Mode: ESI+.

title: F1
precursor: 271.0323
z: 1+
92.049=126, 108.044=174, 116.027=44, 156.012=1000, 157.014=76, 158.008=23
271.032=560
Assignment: Putatively sulfamethizole (C9H10N4O2S2, [M+H]+): S(=O)(=O)(Nc1nnc(C)s1)c1ccc(N)cc1. Belongs to Benzenoids > Benzene and substituted derivatives. Retention 2.2 min.
Annotated peaks: 92.049: C6H6N+ | 108.044: C6H6NO+ | 116.027: C3H6N3S+ | 156.012: C6H6NO2S+ | 271.032: C9H11N4O2S2+ (precursor)

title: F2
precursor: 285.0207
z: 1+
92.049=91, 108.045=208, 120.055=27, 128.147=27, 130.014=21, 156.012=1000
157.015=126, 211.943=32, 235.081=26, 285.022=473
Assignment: Ion formula C10H10ClN4O2S+; adduct and structure open. Likely class: Benzene and substituted derivatives. Estimated probability 1.00. Retention 2.5 min.
Annotated peaks: 92.049: C6H6N+ | 108.045: C6H6NO+ | 156.012: C6H6NO2S+ | 285.022: C10H10ClN4O2S+ (precursor)

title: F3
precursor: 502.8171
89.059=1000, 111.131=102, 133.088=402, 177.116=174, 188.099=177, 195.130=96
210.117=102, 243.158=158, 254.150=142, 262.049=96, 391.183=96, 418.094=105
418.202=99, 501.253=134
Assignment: Unassigned. Retention 3.3 min.

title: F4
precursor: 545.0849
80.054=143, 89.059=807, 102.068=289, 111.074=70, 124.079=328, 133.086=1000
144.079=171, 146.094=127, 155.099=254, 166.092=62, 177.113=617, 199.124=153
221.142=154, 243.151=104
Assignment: Unassigned. Retention 4.0 min.

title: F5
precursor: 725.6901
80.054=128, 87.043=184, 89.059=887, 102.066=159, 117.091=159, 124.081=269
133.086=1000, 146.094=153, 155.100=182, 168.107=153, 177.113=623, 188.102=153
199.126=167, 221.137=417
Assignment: Not annotated. Retention 4.2 min.

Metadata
Organism or sample type: Homo sapiens
Mass spectrometer: impact
Study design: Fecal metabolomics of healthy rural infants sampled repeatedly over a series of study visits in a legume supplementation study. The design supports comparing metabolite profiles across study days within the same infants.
This injection: material: feces; extract: ethanol-water (9:1); time: day 2; clinical group: healthy; method: C18 reverse phase, ESI positive, Maxis Impact HD
Title: Malawi Legume Study
